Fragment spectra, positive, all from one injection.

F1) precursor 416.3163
255.211 = 1.00 [C19H27+]
119.085 = 0.46 [C9H11+]
256.213 = 0.38
149.129 = 0.37
161.130 = 0.37
201.163 = 0.33 [C15H21+]
257.225 = 0.32 [C19H29+]
376.318 = 0.30
147.116 = 0.29 [C11H15+]
215.181 = 0.28
137.132 = 0.27 [C10H17+]
354.320 = 0.26
189.163 = 0.26 [C14H21+]
353.319 = 0.25
105.069 = 0.25 [C8H9+]
191.180 = 0.22 [C14H23+]
273.221 = 0.22 [C19H29O+]
109.098 = 0.21
173.130 = 0.19
159.120 = 0.19
121.101 = 0.19 [C9H13+]
107.082 = 0.18
Result: Composition C26H42NO3+; not identified further. Confidence 0.95. It comes off at 8.7 min.

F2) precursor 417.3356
255.210 = 1.00 [C19H27+]
135.117 = 0.72 [C10H15+]
353.321 = 0.64 [C26H41+ loss of CH2O2 + H2O]
376.318 = 0.64
257.227 = 0.62 [C19H29+]
161.132 = 0.62 [C12H17+]
256.217 = 0.61
147.116 = 0.60 [C11H15+]
201.161 = 0.59
119.084 = 0.55 [C9H11+]
137.133 = 0.51 [C10H17+]
177.157 = 0.49
149.132 = 0.46 [C11H17+]
215.176 = 0.46
371.331 = 0.40 [C26H43O+ loss of CH2O2]
187.147 = 0.39 [C14H19+]
107.086 = 0.39 [C8H11+]
133.101 = 0.35 [C10H13+]
229.186 = 0.34
109.103 = 0.33
163.146 = 0.33
273.222 = 0.33 [C19H29O+]
Result: Composition C27H45O3+; not identified further. Likely class: Steroids and steroid derivatives. Confidence 1.00. It comes off at 8.7 min.
Structure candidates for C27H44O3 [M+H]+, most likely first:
  0.06 CC(C=O)CCC1OC2CC3C4CCC5CC(O)CCC5(C)C4CCC3(C)C2C1C
  0.04 CC(C)CC=CC(C(=O)O)C1CCC2C3CCC4CC(O)CCC4(C)C3CCC12C (in silico)
  0.90 something else

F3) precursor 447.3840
149.096 = 1.00 [C10H13O+]
189.127 = 0.57 [C13H17O+]
175.110 = 0.11 [C12H15O+]
165.090 = 0.10 [C10H13O2+]
203.141 = 0.10 [C14H19O+]
150.100 = 0.10
190.129 = 0.08
411.364 = 0.07 [C29H47O+ loss of 2 H2O]
174.107 = 0.06
445.265 = 0.05
445.316 = 0.05
179.107 = 0.03
105.073 = 0.03
257.228 = 0.03
412.360 = 0.03
121.099 = 0.03
161.093 = 0.03
123.118 = 0.03
327.182 = 0.02
145.100 = 0.02
109.103 = 0.02
131.084 = 0.02
Result: Likely formula C29H50O3 ([M+H]+, ion C29H51O3+). Confidence 0.93. It comes off at 9.2 min.
Structure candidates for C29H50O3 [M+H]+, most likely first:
  0.07 13-hydroxy-alpha-tocopherol, Cc1c(C)c2c(c(C)c1O)CCC(C)(CCCC(C)CCCC(C)CCCC(C)CO)O2
  0.05 Cc1c(C)c2c(c(C)c1O)CCC(C)(CCCC(C)CCCC(C)CCCC(C)(C)O)O2
  0.03 Tocopherylquinone, CC1=C(C)C(=O)C(CCC(C)(O)CCCC(C)CCCC(C)CCCC(C)C)=C(C)C1=O
  0.85 something else

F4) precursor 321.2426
151.112 = 1.00 [C10H15O+]
179.144 = 0.53 [C12H19O+]
321.243 = 0.41 [C20H33O3+ (precursor)]
152.114 = 0.25
265.180 = 0.19 [C16H25O3+ loss of C4H8]
123.082 = 0.19 [C8H11O+]
133.103 = 0.14
109.066 = 0.13 [C7H9O+]
179.177 = 0.09
165.126 = 0.09 [C11H17O+]
107.087 = 0.09 [C8H11+]
137.091 = 0.07
135.079 = 0.07 [C9H11O+]
205.159 = 0.07 [C14H21O+]
151.146 = 0.07
145.103 = 0.07
279.195 = 0.06 [C17H27O3+ loss of C3H6]
161.129 = 0.06
175.148 = 0.06 [C13H19+]
105.067 = 0.06
121.105 = 0.06
95.084 = 0.06 [C7H11+]
Result: Composition C20H33O3+; not identified further. Confidence 1.00. It comes off at 9.5 min.

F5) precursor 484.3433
448.323 = 1.00 [C30H42NO2+ loss of 2 H2O]
339.268 = 0.87 [C24H35O+]
110.059 = 0.71 [C6H8NO+]
192.103 = 0.38 [C11H14NO2+]
229.160 = 0.37 [C16H21O+]
321.257 = 0.36 [C24H33+]
449.323 = 0.35
215.179 = 0.28 [C16H23+]
243.177 = 0.28
229.193 = 0.28 [C17H25+]
201.162 = 0.27 [C15H21+]
211.149 = 0.27 [C16H19+]
119.087 = 0.23
340.272 = 0.23
147.117 = 0.22 [C11H15+]
161.132 = 0.21 [C12H17+]
213.165 = 0.20 [C16H21+]
231.174 = 0.18 [C16H23O+]
159.116 = 0.18 [C12H15+]
163.147 = 0.17 [C12H19+]
227.174 = 0.16
175.148 = 0.16 [C13H19+]
Result: Likely formula C30H45NO4 ([M+H]+, ion C30H46NO4+). Likely class: Steroids and steroid derivatives. Confidence 0.96. It comes off at 9.6 min.
Structure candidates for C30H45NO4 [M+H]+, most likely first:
  0.13 CC(CCC(=O)Nc1ccccc1O)C1CCC2C3CCC4CC(O)CCC4(C)C3CC(O)C12C (in silico)
  0.87 something else

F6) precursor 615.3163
315.169 = 1.00
202.084 = 0.57
327.169 = 0.30
316.172 = 0.17
615.316 = 0.16 [C33H44N4NaO6+ (precursor)]
148.074 = 0.12
311.139 = 0.11
328.168 = 0.09
203.090 = 0.07
317.209 = 0.07
301.157 = 0.07
180.102 = 0.05 [C10H14NO2+]
323.139 = 0.05
302.156 = 0.04
318.210 = 0.04
190.088 = 0.03
345.243 = 0.03
298.166 = 0.03
317.169 = 0.03
204.090 = 0.02
319.227 = 0.02
279.145 = 0.02
Result: Likely formula C33H44N4O6 ([M+Na]+, ion C33H44N4NaO6+). Confidence 0.94. It comes off at 9.6 min.
Structure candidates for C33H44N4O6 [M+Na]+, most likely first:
  0.14 C=CC1=C(C)C(Cc2[nH]c(CC3=C(CCC(=O)O)C(C)C(=CC4NC(=O)C(C)C4CC)N3)c(CCC(=O)O)c2C)NC1=O
  0.86 something else

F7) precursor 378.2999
107.050 = 1.00 [C7H7O+]
168.100 = 0.38
133.065 = 0.29 [C9H9O+]
150.095 = 0.24
107.086 = 0.14 [C8H11+]
135.118 = 0.13 [C10H15+]
133.100 = 0.13
360.287 = 0.13 [C23H38NO2+ loss of H2O]
203.179 = 0.12 [C15H23+]
105.066 = 0.12
189.161 = 0.09
323.276 = 0.09
161.132 = 0.08 [C12H17+]
121.070 = 0.08
181.116 = 0.08
59.887 = 0.08
268.133 = 0.08
291.099 = 0.07
327.244 = 0.07
152.088 = 0.07
117.061 = 0.07
189.080 = 0.07
Result: Composition C23H40NO3+; not identified further. Confidence 0.99. It comes off at 9.8 min.

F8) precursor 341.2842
323.273 = 1.00 [C24H35+ loss of H2O]
213.163 = 0.82 [C16H21+]
161.132 = 0.78 [C12H17+]
159.115 = 0.69
133.101 = 0.61 [C10H13+]
147.117 = 0.53 [C11H15+]
241.193 = 0.53 [C18H25+]
119.085 = 0.50 [C9H11+]
187.147 = 0.50 [C14H19+]
131.085 = 0.48 [C10H11+]
227.177 = 0.44 [C17H23+]
229.192 = 0.40
341.285 = 0.39 [C24H37O+ (precursor)]
173.131 = 0.39 [C13H17+]
107.087 = 0.36
109.100 = 0.33 [C8H13+]
145.102 = 0.32 [C11H13+]
189.163 = 0.30 [C14H21+]
149.134 = 0.28
175.149 = 0.26 [C13H19+]
171.115 = 0.26
135.116 = 0.25 [C10H15+]
Result: Composition C24H37O+; not identified further. Likely class: Steroids and steroid derivatives. Confidence 1.00. It comes off at 9.8 min.

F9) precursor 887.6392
455.315 = 1.00
456.316 = 0.36
457.319 = 0.17
155.071 = 0.06 [C8H11O3+]
173.079 = 0.06 [C6H14NaO4+]
359.287 = 0.06
561.244 = 0.06
443.323 = 0.05
301.156 = 0.05
433.327 = 0.05 [C25H46NaO4+]
151.141 = 0.04
407.105 = 0.04
426.206 = 0.04
207.161 = 0.04
415.244 = 0.04
533.335 = 0.04
376.254 = 0.04
407.731 = 0.04
493.863 = 0.04
412.085 = 0.04
451.283 = 0.04
325.130 = 0.04
Result: Likely formula C27H44O4 ([2M+Na]+, ion C54H88NaO8+). This ion alone may not settle the call. Confidence 0.91. It comes off at 10.1 min.

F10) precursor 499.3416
499.341 = 1.00 [C29H48NaO5+ (precursor)]
481.331 = 0.23 [C29H46NaO4+ loss of H2O]
335.255 = 0.23
482.332 = 0.10
480.321 = 0.08
497.358 = 0.08
336.258 = 0.07
483.337 = 0.04
165.091 = 0.03 [C10H13O2+]
317.241 = 0.02
479.323 = 0.02
227.101 = 0.02
187.071 = 0.02
195.130 = 0.02
438.344 = 0.02
496.354 = 0.02
279.144 = 0.02
329.153 = 0.02
413.236 = 0.02
153.130 = 0.02
160.079 = 0.02
241.069 = 0.02
Result: Likely formula C29H48O5 ([M+Na]+, ion C29H48NaO5+). Likely class: Prenol lipids. Confidence 0.93. It comes off at 10.4 min.
Structure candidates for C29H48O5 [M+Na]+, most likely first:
  0.20 CC1=C(C)C(=O)C(CCC(C)(O)CCCC(C)CCCC(C)CCCC(C)C(=O)O)=C(C)C1=O
  0.14 Cc1c(C)c2c(c(C)c1O)CCC(C)(CCCC(C)CCCC(C)(O)CCCC(C)C(=O)O)O2 (in silico)
  0.66 something else

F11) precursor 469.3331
469.333 = 1.00 [C30H45O4+ (precursor)]
423.325 = 0.17 [C29H43O2+ loss of CH2O2]
217.160 = 0.12 [C15H21O+]
189.164 = 0.12 [C14H21+]
235.170 = 0.11 [C15H23O2+]
317.211 = 0.09 [C20H29O3+]
175.148 = 0.09 [C13H19+]
205.159 = 0.08 [C14H21O+]
149.096 = 0.08 [C10H13O+]
177.126 = 0.07 [C12H17O+]
233.154 = 0.07 [C15H21O2+]
405.316 = 0.06 [C29H41O+ loss of CH2O2 + H2O]
133.102 = 0.05 [C10H13+]
121.101 = 0.05 [C9H13+]
147.117 = 0.05 [C11H15+]
135.117 = 0.05 [C10H15+]
207.174 = 0.05 [C14H23O+]
263.163 = 0.05 [C16H23O3+]
119.085 = 0.05 [C9H11+]
191.142 = 0.04 [C13H19O+]
424.329 = 0.04
215.144 = 0.04 [C15H19O+]
Result: Composition C30H45O4+; not identified further. Confidence 1.00. It comes off at 10.4 min.

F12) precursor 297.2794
135.117 = 1.00 [C10H15+]
109.102 = 0.68 [C8H13+]
107.086 = 0.67 [C8H11+]
149.133 = 0.58 [C11H17+]
121.102 = 0.58 [C9H13+]
163.150 = 0.46
125.094 = 0.26
247.241 = 0.26 [C18H31+ loss of CH6O2]
93.071 = 0.25 [C7H9+]
167.142 = 0.25 [C11H19O+]
177.165 = 0.24
191.179 = 0.23
97.102 = 0.22 [C7H13+]
122.106 = 0.21
136.120 = 0.20
153.132 = 0.20
205.198 = 0.19
117.959 = 0.19
110.108 = 0.18
265.252 = 0.18 [C18H33O+ loss of CH4O]
108.087 = 0.16
91.056 = 0.16 [C7H7+]
Result: Composition C19H37O2+; not identified further. Confidence 0.99. It comes off at 12.0 min.

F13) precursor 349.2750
349.275 = 1.00 [C22H37O3+ (precursor)]
123.081 = 0.91 [C8H11O+]
293.212 = 0.64 [C18H29O3+ loss of C4H8]
179.144 = 0.55 [C12H19O+]
151.111 = 0.36 [C10H15O+]
135.079 = 0.29 [C9H11O+]
331.262 = 0.24 [C22H35O2+ loss of H2O]
109.066 = 0.23 [C7H9O+]
180.143 = 0.17
165.128 = 0.16 [C11H17O+]
332.267 = 0.16
107.085 = 0.13 [C8H11+]
275.199 = 0.13 [C18H27O2+ loss of C4H10O]
137.097 = 0.12 [C9H13O+]
152.112 = 0.12
233.196 = 0.12
293.266 = 0.11
307.227 = 0.11 [C19H31O3+ loss of C3H6]
251.206 = 0.11
124.086 = 0.09
294.223 = 0.09
121.105 = 0.09
Result: Composition C22H37O3+; not identified further. Confidence 0.96. It comes off at 12.1 min.

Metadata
Organisms in the study include: Homo sapiens, Rattus norvegicus
Acquired on: maXis
Preparation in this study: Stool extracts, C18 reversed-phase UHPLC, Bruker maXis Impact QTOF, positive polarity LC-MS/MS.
Material: stool
Method: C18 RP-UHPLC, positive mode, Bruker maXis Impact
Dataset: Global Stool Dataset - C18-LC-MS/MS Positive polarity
Tags: Stool
